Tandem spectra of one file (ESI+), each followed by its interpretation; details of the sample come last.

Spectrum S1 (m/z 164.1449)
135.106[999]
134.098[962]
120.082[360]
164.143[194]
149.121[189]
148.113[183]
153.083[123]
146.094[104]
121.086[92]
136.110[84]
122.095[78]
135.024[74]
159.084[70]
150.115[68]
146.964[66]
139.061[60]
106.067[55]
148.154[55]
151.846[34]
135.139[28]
Likely formula C11H17N ([M+H]+, ion C11H18N+). Class: Pyridines and derivatives. Observed at 10.5 min.

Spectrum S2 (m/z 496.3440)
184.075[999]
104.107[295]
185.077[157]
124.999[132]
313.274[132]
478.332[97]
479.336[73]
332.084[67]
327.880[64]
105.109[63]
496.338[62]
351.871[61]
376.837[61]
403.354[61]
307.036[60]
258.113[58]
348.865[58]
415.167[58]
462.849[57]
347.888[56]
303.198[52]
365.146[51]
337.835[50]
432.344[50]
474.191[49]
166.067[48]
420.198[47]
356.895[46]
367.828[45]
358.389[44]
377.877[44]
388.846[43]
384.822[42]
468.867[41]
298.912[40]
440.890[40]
Ion formula C24H51NO7P+; adduct and structure open. Class: Glycerophospholipids. Observed at 6.2 min.

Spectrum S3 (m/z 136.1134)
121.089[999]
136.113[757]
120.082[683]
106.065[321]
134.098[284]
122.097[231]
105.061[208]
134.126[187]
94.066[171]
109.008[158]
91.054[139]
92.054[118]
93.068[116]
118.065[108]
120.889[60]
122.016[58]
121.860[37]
Ion formula C9H14N+; adduct and structure open. Class: Pyridines and derivatives. Observed at 9.1 min.

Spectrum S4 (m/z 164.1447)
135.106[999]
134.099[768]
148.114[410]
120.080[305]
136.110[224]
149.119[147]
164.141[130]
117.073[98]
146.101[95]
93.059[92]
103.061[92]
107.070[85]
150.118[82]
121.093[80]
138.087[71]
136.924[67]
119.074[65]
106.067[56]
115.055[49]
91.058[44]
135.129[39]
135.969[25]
Likely formula C11H17N ([M+H]+, ion C11H18N+). Class: Pyridines and derivatives. Observed at 11.0 min.

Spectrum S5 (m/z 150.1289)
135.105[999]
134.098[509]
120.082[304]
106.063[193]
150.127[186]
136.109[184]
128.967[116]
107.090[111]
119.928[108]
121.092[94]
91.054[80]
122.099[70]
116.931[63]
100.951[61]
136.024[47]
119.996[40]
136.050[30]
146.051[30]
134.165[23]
Ion formula C10H16N+; adduct and structure open. Class: Pyridines and derivatives. Observed at 3.8 min.

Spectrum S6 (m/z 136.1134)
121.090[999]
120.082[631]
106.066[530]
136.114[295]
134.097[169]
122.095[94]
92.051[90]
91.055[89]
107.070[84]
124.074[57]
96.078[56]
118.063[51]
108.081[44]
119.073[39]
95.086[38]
Ion formula C9H14N+; adduct and structure open. Class: Pyridines and derivatives. Observed at 10.2 min.

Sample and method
Organism or sample type: Homo sapiens
Instrument: maXis
Study design: Longitudinal sputum samples from cystic fibrosis patients were profiled by untargeted LC-MS/MS to see how the sputum metabolome changes through pulmonary exacerbation, treatment and stable periods. The design also examines patient-to-patient variation, including one patient followed over several exacerbations.
Sample metadata: clinical group: cystic fibrosis; material: sputum; method: Bruker maXis qTOF, positive mode, LC-MS/MS; extract: ethyl acetate then methanol
Project: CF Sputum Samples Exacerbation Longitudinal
